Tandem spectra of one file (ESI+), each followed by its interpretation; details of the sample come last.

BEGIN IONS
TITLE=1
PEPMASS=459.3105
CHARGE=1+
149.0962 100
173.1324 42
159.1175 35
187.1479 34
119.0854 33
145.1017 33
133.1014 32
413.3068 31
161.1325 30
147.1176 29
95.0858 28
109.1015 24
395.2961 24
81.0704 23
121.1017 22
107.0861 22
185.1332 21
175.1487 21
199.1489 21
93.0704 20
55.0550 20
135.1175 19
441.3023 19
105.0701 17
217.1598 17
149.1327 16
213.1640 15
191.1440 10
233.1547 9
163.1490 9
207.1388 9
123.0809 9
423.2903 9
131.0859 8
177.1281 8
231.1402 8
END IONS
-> Composition C28H43O5+; not identified further. Confidence 1.00. Retention 4.6 min.
Annotated peaks: 441.3023 C28H41O4+ (loss of H2O); 423.2903 C28H39O3+ (loss of 2 H2O); 413.3068 C27H41O3+ (loss of CH2O2); 395.2961 C27H39O2+ (loss of CH2O2 + H2O); 233.1547 C15H21O2+; 217.1598 C15H21O+; 213.1640 C16H21+; 207.1388 C13H19O2+; 199.1489 C15H19+; 191.1440 C13H19O+; 187.1479 C14H19+; 185.1332 C14H17+; 177.1281 C12H17O+; 175.1487 C13H19+; 173.1324 C13H17+; 163.1490 C12H19+; 161.1325 C12H17+; 159.1175 C12H15+; 149.1327 C11H17+; 149.0962 C10H13O+; 147.1176 C11H15+; 145.1017 C11H13+; 135.1175 C10H15+; 133.1014 C10H13+; 131.0859 C10H11+; 123.0809 C8H11O+; 121.1017 C9H13+; 119.0854 C9H11+; 109.1015 C8H13+; 107.0861 C8H11+; 105.0701 C8H9+; 95.0858 C7H11+; 93.0704 C7H9+; 81.0704 C6H9+; 55.0550 C4H7+

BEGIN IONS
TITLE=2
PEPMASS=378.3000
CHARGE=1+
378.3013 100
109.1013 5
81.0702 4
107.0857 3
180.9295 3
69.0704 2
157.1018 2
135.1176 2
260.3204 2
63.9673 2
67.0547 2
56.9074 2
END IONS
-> Composition C23H40NO3+; not identified further. Confidence 0.98. Retention 4.8 min.
Annotated peaks: 378.3013 precursor; 157.1018 C12H13+; 135.1176 C10H15+; 109.1013 C8H13+; 107.0857 C8H11+; 81.0702 C6H9+; 69.0704 C5H9+; 67.0547 C5H7+

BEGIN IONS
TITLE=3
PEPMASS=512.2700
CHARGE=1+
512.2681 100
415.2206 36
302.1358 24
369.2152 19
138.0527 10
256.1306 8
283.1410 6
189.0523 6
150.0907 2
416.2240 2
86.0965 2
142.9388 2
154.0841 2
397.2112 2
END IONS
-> Unassigned. Retention 4.5 min.

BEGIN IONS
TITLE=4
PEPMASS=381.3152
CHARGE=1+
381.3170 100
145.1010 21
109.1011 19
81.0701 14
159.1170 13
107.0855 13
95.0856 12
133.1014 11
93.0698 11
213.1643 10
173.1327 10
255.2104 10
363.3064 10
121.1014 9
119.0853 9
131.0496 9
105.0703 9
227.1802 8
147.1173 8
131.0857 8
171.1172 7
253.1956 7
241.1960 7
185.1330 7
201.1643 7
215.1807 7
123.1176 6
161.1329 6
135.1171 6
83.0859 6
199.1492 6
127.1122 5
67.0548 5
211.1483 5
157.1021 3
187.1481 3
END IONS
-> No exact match. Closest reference: 24-oxocholesterol (LMST01010133), CC(C)C(=O)CCC(C)C1CCC2C3CC=C4CC(O)CCC4(C)C3CCC12C ([M+H-H2O]+ 383.3308), shifted by -2.0157 (-H2). That gives C27H41O+. The scaffold is a hypothesis. Retention 4.4 min.
Annotated peaks: 381.3170 precursor; 363.3064 C27H39+ (loss of H2O); 255.2104 C19H27+; 253.1956 C19H25+; 241.1960 C18H25+; 227.1802 C17H23+; 213.1643 C16H21+; 211.1483 C16H19+; 201.1643 C15H21+; 199.1492 C15H19+; 187.1481 C14H19+; 185.1330 C14H17+; 173.1327 C13H17+; 171.1172 C13H15+; 161.1329 C12H17+; 159.1170 C12H15+; 157.1021 C12H13+; 147.1173 C11H15+; 145.1010 C11H13+; 135.1171 C10H15+; 133.1014 C10H13+; 131.0857 C10H11+; 127.1122 C8H15O+; 123.1176 C9H15+; 121.1014 C9H13+; 119.0853 C9H11+; 109.1011 C8H13+; 107.0855 C8H11+; 105.0703 C8H9+; 95.0856 C7H11+; 93.0698 C7H9+; 83.0859 C6H11+; 81.0701 C6H9+; 67.0548 C5H7+

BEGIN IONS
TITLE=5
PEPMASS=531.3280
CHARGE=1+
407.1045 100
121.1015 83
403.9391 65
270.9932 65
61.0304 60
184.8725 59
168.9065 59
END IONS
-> Unknown. Retention 4.8 min.

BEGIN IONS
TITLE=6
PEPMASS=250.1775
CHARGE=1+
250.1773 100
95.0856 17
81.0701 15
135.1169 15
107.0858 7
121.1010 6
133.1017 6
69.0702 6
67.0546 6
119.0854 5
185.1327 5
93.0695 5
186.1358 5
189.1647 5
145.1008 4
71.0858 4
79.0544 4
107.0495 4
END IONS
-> Composition C13H25NNaO2+; not identified further. This ion alone may not settle the call. Confidence 0.97. Retention 4.7 min.
Annotated peaks: 250.1773 precursor; 145.1008 C11H13+; 135.1169 C10H15+; 133.1017 C10H13+; 121.1010 C9H13+; 119.0854 C9H11+; 107.0858 C8H11+; 107.0495 C7H7O+; 95.0856 C7H11+; 93.0695 C7H9+; 81.0701 C6H9+; 79.0544 C6H7+; 71.0858 C5H11+; 69.0702 C5H9+; 67.0546 C5H7+

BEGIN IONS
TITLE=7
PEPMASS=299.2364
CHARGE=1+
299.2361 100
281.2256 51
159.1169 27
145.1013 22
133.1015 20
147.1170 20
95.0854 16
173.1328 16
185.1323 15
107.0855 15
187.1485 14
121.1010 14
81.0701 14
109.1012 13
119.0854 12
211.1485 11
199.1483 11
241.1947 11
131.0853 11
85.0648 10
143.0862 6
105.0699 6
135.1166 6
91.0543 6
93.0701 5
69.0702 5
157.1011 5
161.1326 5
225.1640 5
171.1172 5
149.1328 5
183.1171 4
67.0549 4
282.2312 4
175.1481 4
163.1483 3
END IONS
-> Composition C21H31O+; not identified further. Likely class: Steroids and steroid derivatives. Confidence 1.00. Retention 4.8 min.
Annotated peaks: 299.2361 precursor; 281.2256 C21H29+ (loss of H2O); 241.1947 C18H25+ (loss of C3H6O); 225.1640 C17H21+ (loss of C4H10O); 211.1485 C16H19+ (loss of C5H12O); 199.1483 C15H19+; 187.1485 C14H19+; 185.1323 C14H17+; 183.1171 C14H15+; 175.1481 C13H19+; 173.1328 C13H17+; 171.1172 C13H15+; 163.1483 C12H19+; 161.1326 C12H17+; 159.1169 C12H15+; 157.1011 C12H13+; 149.1328 C11H17+; 147.1170 C11H15+; 145.1013 C11H13+; 143.0862 C11H11+; 135.1166 C10H15+; 133.1015 C10H13+; 131.0853 C10H11+; 121.1010 C9H13+; 119.0854 C9H11+; 109.1012 C8H13+; 107.0855 C8H11+; 105.0699 C8H9+; 95.0854 C7H11+; 93.0701 C7H9+; 91.0543 C7H7+; 85.0648 C5H9O+; 81.0701 C6H9+; 69.0702 C5H9+; 67.0549 C5H7+
Chance of each structure: 5beta-pregnan-3,20-dione, CC(=O)C1CCC2C3CCC4CC(=O)CCC4(C)C3CCC12C as [M+H-H2O]+ 0.46; CC(=O)C1CCC2C3C=CC4=CCCCC4(C)C3CCC12C as [M+H]+ 0.11; not listed 0.43

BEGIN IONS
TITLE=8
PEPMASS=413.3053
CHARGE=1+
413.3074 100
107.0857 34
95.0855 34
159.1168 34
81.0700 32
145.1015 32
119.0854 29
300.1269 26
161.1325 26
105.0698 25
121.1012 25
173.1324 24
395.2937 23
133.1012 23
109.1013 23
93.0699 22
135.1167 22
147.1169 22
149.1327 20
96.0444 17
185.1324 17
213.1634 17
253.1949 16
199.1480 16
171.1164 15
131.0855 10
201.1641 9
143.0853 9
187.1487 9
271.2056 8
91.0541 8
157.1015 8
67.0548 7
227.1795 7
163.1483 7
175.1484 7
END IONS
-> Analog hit: 9-acetyl-17-hydroxy-10,14-dimethyl-20-oxahexacyclo[11.9.0.0<2,10>.0<4,9>.0<14, 19>.0<19,21>]docosane | CC(=O)C12CCCCC1CC1C3CC4OC45CC(O)CCC5(C)C3CCC12C | [M+H-H2O]+ | delta +44.0262 | +C2H4O. That gives C27H41O3+. The scaffold is a hypothesis. Retention 4.6 min.
Annotated peaks: 413.3074 precursor; 395.2937 C27H39O2+ (loss of H2O); 271.2056 C19H27O+; 227.1795 C17H23+; 213.1634 C16H21+; 201.1641 C15H21+; 199.1480 C15H19+; 187.1487 C14H19+; 185.1324 C14H17+; 175.1484 C13H19+; 173.1324 C13H17+; 171.1164 C13H15+; 161.1325 C12H17+; 159.1168 C12H15+; 157.1015 C12H13+; 149.1327 C11H17+; 147.1169 C11H15+; 145.1015 C11H13+; 143.0853 C11H11+; 135.1167 C10H15+; 133.1012 C10H13+; 131.0855 C10H11+; 121.1012 C9H13+; 119.0854 C9H11+; 109.1013 C8H13+; 107.0857 C8H11+; 105.0698 C8H9+; 95.0855 C7H11+; 93.0699 C7H9+; 91.0541 C7H7+; 81.0700 C6H9+; 67.0548 C5H7+

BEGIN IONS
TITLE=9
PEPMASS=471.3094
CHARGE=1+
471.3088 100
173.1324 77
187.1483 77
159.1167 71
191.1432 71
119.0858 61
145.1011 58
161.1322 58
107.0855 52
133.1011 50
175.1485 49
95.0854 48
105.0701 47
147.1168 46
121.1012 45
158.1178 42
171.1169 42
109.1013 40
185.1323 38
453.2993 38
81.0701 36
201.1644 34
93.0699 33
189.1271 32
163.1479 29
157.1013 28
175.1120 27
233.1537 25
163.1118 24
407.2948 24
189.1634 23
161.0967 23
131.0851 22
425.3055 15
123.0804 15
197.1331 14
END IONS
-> Composition C29H43O5+; not identified further. Confidence 1.00. Retention 4.4 min.
Annotated peaks: 471.3088 precursor; 453.2993 C29H41O4+ (loss of H2O); 425.3055 C28H41O3+ (loss of CH2O2); 407.2948 C28H39O2+ (loss of CH2O2 + H2O); 233.1537 C15H21O2+; 201.1644 C15H21+; 197.1331 C15H17+; 191.1432 C13H19O+; 189.1634 C14H21+; 189.1271 C13H17O+; 187.1483 C14H19+; 185.1323 C14H17+; 175.1485 C13H19+; 175.1120 C12H15O+; 173.1324 C13H17+; 171.1169 C13H15+; 163.1479 C12H19+; 163.1118 C11H15O+; 161.1322 C12H17+; 161.0967 C11H13O+; 159.1167 C12H15+; 157.1013 C12H13+; 147.1168 C11H15+; 145.1011 C11H13+; 133.1011 C10H13+; 131.0851 C10H11+; 123.0804 C8H11O+; 121.1012 C9H13+; 119.0858 C9H11+; 109.1013 C8H13+; 107.0855 C8H11+; 105.0701 C8H9+; 95.0854 C7H11+; 93.0699 C7H9+; 81.0701 C6H9+

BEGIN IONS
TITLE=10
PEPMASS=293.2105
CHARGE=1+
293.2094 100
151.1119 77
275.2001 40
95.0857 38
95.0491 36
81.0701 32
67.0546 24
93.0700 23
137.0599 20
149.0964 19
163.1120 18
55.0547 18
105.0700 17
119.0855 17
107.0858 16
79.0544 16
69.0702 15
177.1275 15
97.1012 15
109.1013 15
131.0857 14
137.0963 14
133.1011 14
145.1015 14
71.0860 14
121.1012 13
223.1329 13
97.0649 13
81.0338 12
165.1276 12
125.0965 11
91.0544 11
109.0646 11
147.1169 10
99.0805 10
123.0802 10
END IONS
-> No confident match or formula. Retention 4.6 min.

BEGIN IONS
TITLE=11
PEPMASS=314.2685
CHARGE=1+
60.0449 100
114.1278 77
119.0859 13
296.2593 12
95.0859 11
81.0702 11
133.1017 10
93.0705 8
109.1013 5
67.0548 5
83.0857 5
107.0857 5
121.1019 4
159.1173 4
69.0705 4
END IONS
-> Composition C18H36NO3+; not identified further. Confidence 0.99. Retention 4.5 min.
Annotated peaks: 296.2593 C18H34NO2+ (loss of H2O); 159.1173 C12H15+; 133.1017 C10H13+; 121.1019 C9H13+; 119.0859 C9H11+; 114.1278 C7H16N+; 109.1013 C8H13+; 107.0857 C8H11+; 95.0859 C7H11+; 93.0705 C7H9+; 83.0857 C6H11+; 81.0702 C6H9+; 69.0705 C5H9+; 67.0548 C5H7+; 60.0449 C2H6NO+
Chance of each structure for C18H35NO3 [M+H]+: 12-[5-hydroxy-6-(hydroxymethyl)piperidin-2-yl]dodecan-2-one, CC(=O)CCCCCCCCCCC1CCC(O)C(CO)N1 0.10; Prosopinine, CCC(=O)CCCCCCCCCC1CCC(O)C(CO)N1 0.07; not listed 0.83

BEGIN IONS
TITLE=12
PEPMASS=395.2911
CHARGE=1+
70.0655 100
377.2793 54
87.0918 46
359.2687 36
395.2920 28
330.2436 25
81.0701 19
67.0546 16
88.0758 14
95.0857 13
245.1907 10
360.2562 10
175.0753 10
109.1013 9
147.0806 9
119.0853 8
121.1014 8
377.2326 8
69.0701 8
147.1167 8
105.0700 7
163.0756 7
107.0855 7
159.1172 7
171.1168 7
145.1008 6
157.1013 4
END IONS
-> Composition C22H39N2O4+; not identified further. Confidence 0.99. Retention 4.5 min.
Annotated peaks: 395.2920 precursor; 377.2793 C22H37N2O3+ (loss of H2O); 359.2687 C22H35N2O2+ (loss of 2 H2O); 330.2436 C21H32NO2+ (loss of CH7NO2); 245.1907 C17H25O+; 175.0753 C11H11O2+; 171.1168 C13H15+; 163.0756 C10H11O2+; 159.1172 C12H15+; 157.1013 C12H13+; 147.1167 C11H15+; 147.0806 C10H11O+; 145.1008 C11H13+; 121.1014 C9H13+; 119.0853 C9H11+; 109.1013 C8H13+; 107.0855 C8H11+; 105.0700 C8H9+; 95.0857 C7H11+; 88.0758 C4H10NO+; 87.0918 C4H11N2+; 81.0701 C6H9+; 70.0655 C4H8N+; 69.0701 C5H9+; 67.0546 C5H7+

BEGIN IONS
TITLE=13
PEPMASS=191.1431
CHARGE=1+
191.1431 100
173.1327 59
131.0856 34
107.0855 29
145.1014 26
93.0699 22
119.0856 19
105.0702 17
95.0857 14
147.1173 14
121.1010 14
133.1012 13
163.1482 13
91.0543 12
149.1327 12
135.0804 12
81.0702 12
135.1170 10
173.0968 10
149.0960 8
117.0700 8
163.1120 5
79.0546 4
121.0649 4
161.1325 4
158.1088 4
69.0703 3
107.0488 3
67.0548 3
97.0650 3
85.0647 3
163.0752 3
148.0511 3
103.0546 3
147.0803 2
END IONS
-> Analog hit: b-Caryophyllene oxide | C=C1CCC2OC2(C)CCC2C1CC2(C)C | [M+H]+ | delta -30.0470 | -C2H6. So [M+H]+ of C13H18O. Treat the relationship as a lead only. Retention 4.7 min.
Annotated peaks: 191.1431 precursor; 173.1327 C13H17+ (loss of H2O); 163.1482 C12H19+ (loss of CO); 161.1325 C12H17+ (loss of CH2O); 149.1327 C11H17+ (loss of C2H2O); 149.0960 C10H13O+ (loss of C3H6); 147.1173 C11H15+ (loss of C2H4O); 145.1014 C11H13+ (loss of C2H6O); 135.1170 C10H15+ (loss of C3H4O); 135.0804 C9H11O+ (loss of C4H8); 133.1012 C10H13+ (loss of C3H6O); 131.0856 C10H11+ (loss of C3H8O); 121.1010 C9H13+ (loss of C4H6O); 121.0649 C8H9O+ (loss of C5H10); 119.0856 C9H11+ (loss of C4H8O); 117.0700 C9H9+ (loss of C4H10O); 107.0855 C8H11+ (loss of C5H8O); 107.0488 C7H7O+ (loss of C6H12); 105.0702 C8H9+ (loss of C5H10O); 103.0546 C8H7+ (loss of C5H12O); 97.0650 C6H9O+ (loss of C7H10); 95.0857 C7H11+ (loss of C6H8O); 93.0699 C7H9+ (loss of C6H10O); 91.0543 C7H7+; 85.0647 C5H9O+; 81.0702 C6H9+; 79.0546 C6H7+; 69.0703 C5H9+; 67.0548 C5H7+

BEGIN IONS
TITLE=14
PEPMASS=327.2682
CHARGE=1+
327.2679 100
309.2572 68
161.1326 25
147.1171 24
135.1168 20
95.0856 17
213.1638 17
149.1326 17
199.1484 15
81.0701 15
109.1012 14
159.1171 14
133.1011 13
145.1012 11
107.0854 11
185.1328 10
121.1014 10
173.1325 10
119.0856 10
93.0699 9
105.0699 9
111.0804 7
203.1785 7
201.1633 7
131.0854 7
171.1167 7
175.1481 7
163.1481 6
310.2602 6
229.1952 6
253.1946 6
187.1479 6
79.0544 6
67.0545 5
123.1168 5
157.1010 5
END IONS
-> Level 3: related to the [M+H-2H2O]+ ion of Lithocholic acid, CC(CCC(=O)O)C1CCC2C3CCC4CC(O)CCC4(C)C3CCC12C, with -CH2 (-14.0157 Da). That gives C23H35O+. The link is tentative. Retention 4.5 min.
Annotated peaks: 327.2679 precursor; 309.2572 C23H33+ (loss of H2O); 253.1946 C19H25+ (loss of C4H10O); 229.1952 C17H25+ (loss of C6H10O); 213.1638 C16H21+; 201.1633 C15H21+; 199.1484 C15H19+; 187.1479 C14H19+; 185.1328 C14H17+; 175.1481 C13H19+; 173.1325 C13H17+; 171.1167 C13H15+; 163.1481 C12H19+; 161.1326 C12H17+; 159.1171 C12H15+; 157.1010 C12H13+; 149.1326 C11H17+; 147.1171 C11H15+; 145.1012 C11H13+; 135.1168 C10H15+; 133.1011 C10H13+; 131.0854 C10H11+; 123.1168 C9H15+; 121.1014 C9H13+; 119.0856 C9H11+; 109.1012 C8H13+; 107.0854 C8H11+; 105.0699 C8H9+; 95.0856 C7H11+; 93.0699 C7H9+; 81.0701 C6H9+; 79.0544 C6H7+; 67.0545 C5H7+

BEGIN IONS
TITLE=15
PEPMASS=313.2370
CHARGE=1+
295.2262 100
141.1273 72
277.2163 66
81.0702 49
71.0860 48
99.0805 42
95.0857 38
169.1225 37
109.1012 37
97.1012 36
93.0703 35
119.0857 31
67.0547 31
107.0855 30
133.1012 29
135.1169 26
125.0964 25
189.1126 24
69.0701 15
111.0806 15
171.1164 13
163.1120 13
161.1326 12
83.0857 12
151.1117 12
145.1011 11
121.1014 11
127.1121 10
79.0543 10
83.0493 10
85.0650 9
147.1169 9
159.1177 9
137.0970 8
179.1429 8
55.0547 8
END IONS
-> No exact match. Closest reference: FA 18:3;O ([M+H]+ 295.2268), shifted by +18.0106 (+H2O). That gives C18H33O4+. The scaffold is a hypothesis. Retention 4.8 min.
Annotated peaks: 295.2262 C18H31O3+ (loss of H2O); 277.2163 C18H29O2+ (loss of 2 H2O); 179.1429 C12H19O+; 171.1164 C13H15+; 169.1225 C10H17O2+; 163.1120 C11H15O+; 161.1326 C12H17+; 159.1177 C12H15+; 151.1117 C10H15O+; 147.1169 C11H15+; 145.1011 C11H13+; 141.1273 C9H17O+; 137.0970 C9H13O+; 135.1169 C10H15+; 133.1012 C10H13+; 127.1121 C8H15O+; 125.0964 C8H13O+; 121.1014 C9H13+; 119.0857 C9H11+; 111.0806 C7H11O+; 109.1012 C8H13+; 107.0855 C8H11+; 99.0805 C6H11O+; 97.1012 C7H13+; 95.0857 C7H11+; 93.0703 C7H9+; 85.0650 C5H9O+; 83.0857 C6H11+; 83.0493 C5H7O+; 81.0702 C6H9+; 79.0543 C6H7+; 71.0860 C5H11+; 69.0701 C5H9+; 67.0547 C5H7+; 55.0547 C4H7+

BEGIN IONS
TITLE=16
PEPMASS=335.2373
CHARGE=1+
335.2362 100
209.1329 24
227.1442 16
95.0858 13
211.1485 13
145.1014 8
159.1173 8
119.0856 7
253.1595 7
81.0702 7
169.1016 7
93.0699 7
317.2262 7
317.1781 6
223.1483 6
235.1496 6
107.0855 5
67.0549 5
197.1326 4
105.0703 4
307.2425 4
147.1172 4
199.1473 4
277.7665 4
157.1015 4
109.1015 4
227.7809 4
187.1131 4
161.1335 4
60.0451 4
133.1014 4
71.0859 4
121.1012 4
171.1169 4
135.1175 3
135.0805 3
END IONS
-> Ion formula probably C24H31O+. Confidence 0.53. Retention 4.6 min.
Annotated peaks: 335.2362 precursor; 317.2262 C24H29+ (loss of H2O); 307.2425 C23H31+ (loss of CO); 253.1595 C18H21O+ (loss of C6H10); 227.1442 C16H19O+; 223.1483 C17H19+; 211.1485 C16H19+; 209.1329 C16H17+; 199.1473 C15H19+; 197.1326 C15H17+; 171.1169 C13H15+; 169.1016 C13H13+; 161.1335 C12H17+; 159.1173 C12H15+; 157.1015 C12H13+; 147.1172 C11H15+; 145.1014 C11H13+; 135.1175 C10H15+; 135.0805 C9H11O+; 133.1014 C10H13+; 121.1012 C9H13+; 119.0856 C9H11+; 109.1015 C8H13+; 107.0855 C8H11+; 105.0703 C8H9+; 95.0858 C7H11+; 93.0699 C7H9+; 81.0702 C6H9+; 71.0859 C5H11+; 67.0549 C5H7+

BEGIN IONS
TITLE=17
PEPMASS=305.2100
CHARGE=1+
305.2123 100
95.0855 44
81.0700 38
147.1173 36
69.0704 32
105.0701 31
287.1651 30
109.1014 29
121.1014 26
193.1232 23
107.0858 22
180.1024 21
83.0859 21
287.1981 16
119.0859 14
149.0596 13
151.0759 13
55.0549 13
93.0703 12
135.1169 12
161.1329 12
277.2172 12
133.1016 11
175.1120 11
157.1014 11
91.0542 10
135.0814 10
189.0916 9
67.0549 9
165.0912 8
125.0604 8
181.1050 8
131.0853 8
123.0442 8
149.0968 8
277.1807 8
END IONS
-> Ion formula probably C19H29O3+. Confidence 0.84. Retention 4.5 min.
Annotated peaks: 305.2123 precursor; 277.2172 C18H29O2+ (loss of CO); 277.1807 C17H25O3+ (loss of C2H4); 193.1232 C12H17O2+; 189.0916 C12H13O2+; 175.1120 C12H15O+; 165.0912 C10H13O2+; 161.1329 C12H17+; 157.1014 C12H13+; 151.0759 C9H11O2+; 149.0968 C10H13O+; 149.0596 C9H9O2+; 147.1173 C11H15+; 135.1169 C10H15+; 135.0814 C9H11O+; 133.1016 C10H13+; 131.0853 C10H11+; 125.0604 C7H9O2+; 123.0442 C7H7O2+; 121.1014 C9H13+; 119.0859 C9H11+; 109.1014 C8H13+; 107.0858 C8H11+; 105.0701 C8H9+; 95.0855 C7H11+; 93.0703 C7H9+; 91.0542 C7H7+; 83.0859 C6H11+; 81.0700 C6H9+; 69.0704 C5H9+; 67.0549 C5H7+; 55.0549 C4H7+
Chance of each structure for C19H28O3 [M+H]+: 11-Ketoandrosterone, CC12CC(=O)C3C(CCC4CC(O)CCC43C)C1CCC2=O 0.10; 4,5-Epoxy-17beta-hydroxy-5-androstan-3-one, CC12CCC3C(CCC45OC4C(=O)CCC35C)C1CCC2O 0.03; not listed 0.87

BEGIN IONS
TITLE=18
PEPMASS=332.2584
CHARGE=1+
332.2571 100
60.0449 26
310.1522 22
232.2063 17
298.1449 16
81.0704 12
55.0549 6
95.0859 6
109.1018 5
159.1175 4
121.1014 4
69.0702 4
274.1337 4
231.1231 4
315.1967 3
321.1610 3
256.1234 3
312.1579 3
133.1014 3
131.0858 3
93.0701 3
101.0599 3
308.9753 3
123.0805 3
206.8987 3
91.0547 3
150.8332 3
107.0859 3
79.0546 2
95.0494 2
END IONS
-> Composition C21H34NO2+; not identified further. Confidence 0.93. Retention 4.8 min.
Annotated peaks: 332.2571 precursor; 232.2063 C16H26N+; 159.1175 C12H15+; 133.1014 C10H13+; 131.0858 C10H11+; 123.0805 C8H11O+; 121.1014 C9H13+; 109.1018 C8H13+; 107.0859 C8H11+; 101.0599 C5H9O2+; 95.0859 C7H11+; 95.0494 C6H7O+; 93.0701 C7H9+; 91.0547 C7H7+; 81.0704 C6H9+; 79.0546 C6H7+; 69.0702 C5H9+; 60.0449 C2H6NO+; 55.0549 C4H7+
Chance of each structure for C21H33NO2 [M+H]+: CC(=O)NC1CCC2C3CCC4CC(=O)CCC4(C)C3CCC12C (in silico) 0.06; CC(=O)NC1CCC2(C)C(CCC3C4CCC(=O)C4(C)CCC32)C1 0.05; C=C1CC23CCC4C(C)(NC(C)=O)CCCC4(C)C2CCC1(O)C3 0.03; not listed 0.86

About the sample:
Species: Mus musculus
Mass spectrometer: Q Exactive
Treatment: BBS (control)
Time: pre sleep deprivation
Extract: methanol-water (1:1)
Material: stool
Latitude and longitude as deposited: 42.06 N, 87.67 W
Strain: C57BL/6N
Sleep: ad libitum
Method: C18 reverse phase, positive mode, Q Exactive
Title: ONR Primary - Stool
Repository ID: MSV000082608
